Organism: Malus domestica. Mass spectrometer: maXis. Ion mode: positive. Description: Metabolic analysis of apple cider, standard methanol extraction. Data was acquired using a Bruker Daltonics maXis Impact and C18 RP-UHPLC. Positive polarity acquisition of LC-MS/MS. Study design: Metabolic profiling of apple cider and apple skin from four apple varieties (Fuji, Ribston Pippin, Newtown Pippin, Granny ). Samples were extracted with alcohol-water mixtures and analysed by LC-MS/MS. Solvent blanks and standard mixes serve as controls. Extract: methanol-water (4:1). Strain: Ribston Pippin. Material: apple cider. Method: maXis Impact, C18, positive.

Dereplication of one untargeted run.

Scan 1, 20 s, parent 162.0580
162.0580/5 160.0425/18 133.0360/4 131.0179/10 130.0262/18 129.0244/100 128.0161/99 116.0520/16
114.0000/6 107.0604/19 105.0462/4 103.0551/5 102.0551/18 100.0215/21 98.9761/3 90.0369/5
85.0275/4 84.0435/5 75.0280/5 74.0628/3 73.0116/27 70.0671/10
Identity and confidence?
Ion formula C6H12NO2S+; adduct and structure open. Likely class: Carboxylic acids and derivatives.
Peak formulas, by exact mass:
84.0435 = C4H6NO+ (C2H6OS lost)
85.0275 = C4H5O2+ (C2H7NS lost)
90.0369 = C3H8NS+ (C3H4O2 lost)
100.0215 = C4H6NS+ (C2H6O2 lost)
102.0551 = C4H8NO2+ (C2H4S lost)
114.0000 = C4H4NOS+ (C2H8O lost)
116.0520 = C5H10NS+ (CH2O2 lost)
128.0161 = C5H6NOS+ (CH6O lost)
162.0580 = C6H12NO2S+ (precursor)

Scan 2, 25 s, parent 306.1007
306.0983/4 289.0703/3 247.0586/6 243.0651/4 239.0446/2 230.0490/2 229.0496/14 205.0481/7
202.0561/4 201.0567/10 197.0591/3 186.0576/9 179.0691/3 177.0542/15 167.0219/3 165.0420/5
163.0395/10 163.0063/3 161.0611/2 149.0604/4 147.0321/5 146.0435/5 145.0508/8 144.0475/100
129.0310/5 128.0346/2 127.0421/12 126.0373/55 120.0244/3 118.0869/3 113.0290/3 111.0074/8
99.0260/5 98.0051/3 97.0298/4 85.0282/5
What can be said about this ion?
C12H20NO6S+; most likely C12H19NO6S as [M+H]+. No structure assigned.
Peak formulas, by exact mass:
85.0282 = C4H5O2+
99.0260 = C5H7S+
111.0074 = C5H3O3+
126.0373 = C6H8NS+
144.0475 = C6H10NOS+
163.0395 = C9H7O3+
177.0542 = C10H9O3+
186.0576 = C8H12NO2S+
306.0983 = C12H20NO6S+ (precursor)
Chance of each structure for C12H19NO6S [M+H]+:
0.20 Cc1ncsc1CCOC1OC(CO)C(O)C(O)C1O (in silico)
0.80 other

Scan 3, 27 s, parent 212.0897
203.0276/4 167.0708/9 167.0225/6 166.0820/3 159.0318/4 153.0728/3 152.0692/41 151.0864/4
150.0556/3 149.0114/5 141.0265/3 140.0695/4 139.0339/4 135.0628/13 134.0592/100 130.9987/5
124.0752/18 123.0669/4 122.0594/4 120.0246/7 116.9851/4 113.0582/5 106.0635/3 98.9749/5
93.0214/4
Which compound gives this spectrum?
C8H15NNaO4+; most likely C8H15NO4 as [M+Na]+. No structure assigned. Another ion of the same compound would help confirm this.
Peak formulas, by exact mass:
124.0752 = C7H10NO+ (CH5NaO3 lost)
134.0592 = C8H8NO+ (H7NaO3 lost)

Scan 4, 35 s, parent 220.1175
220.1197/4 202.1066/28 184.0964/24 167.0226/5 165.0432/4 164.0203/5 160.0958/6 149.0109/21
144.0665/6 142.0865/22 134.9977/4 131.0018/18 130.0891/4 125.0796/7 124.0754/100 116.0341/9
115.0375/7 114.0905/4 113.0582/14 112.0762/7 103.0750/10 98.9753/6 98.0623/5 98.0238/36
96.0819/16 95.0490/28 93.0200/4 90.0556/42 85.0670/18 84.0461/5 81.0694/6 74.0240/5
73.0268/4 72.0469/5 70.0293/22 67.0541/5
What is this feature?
Tentative: pantothenic acid (C9H17NO5, [M+H]+), CC(C)(CO)C(O)C(=O)NCCC(=O)O, or a close isomer. Class: Organic oxygen compounds / Organooxygen compounds.
Peak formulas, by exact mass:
70.0293 = C3H4NO+
74.0240 = C2H4NO2+
90.0556 = C3H8NO2+
95.0490 = C6H7O+
98.0238 = C4H4NO2+
103.0750 = C5H11O2+
116.0341 = C4H6NO3+
124.0754 = C7H10NO+ (C2H8O4 lost)
142.0865 = C7H12NO2+ (C2H6O3 lost)
160.0958 = C7H14NO3+ (C2H4O2 lost)
184.0964 = C9H14NO3+ (2 H2O lost)
202.1066 = C9H16NO4+ (H2O lost)
220.1197 = C9H18NO5+ (precursor)

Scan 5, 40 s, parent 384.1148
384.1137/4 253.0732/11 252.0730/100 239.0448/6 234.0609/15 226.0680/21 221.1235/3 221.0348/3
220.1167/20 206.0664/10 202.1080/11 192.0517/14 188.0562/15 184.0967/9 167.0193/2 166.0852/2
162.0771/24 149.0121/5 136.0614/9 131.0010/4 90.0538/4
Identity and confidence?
Level 3: C14H17N5O8 | [M+H]+ | S-N6-succinyladenosine or isomer | O=C(O)CC(Nc1ncnc2c1ncn2C1OC(CO)C(O)C1O)C(=O)O. Class: Nucleosides, nucleotides, and analogues > Purine nucleosides.
Peak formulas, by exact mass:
136.0614 = C5H6N5+
162.0771 = C7H8N5+
188.0562 = C8H6N5O+
192.0517 = C7H6N5O2+
252.0730 = C9H10N5O4+
384.1137 = C14H18N5O8+ (precursor)
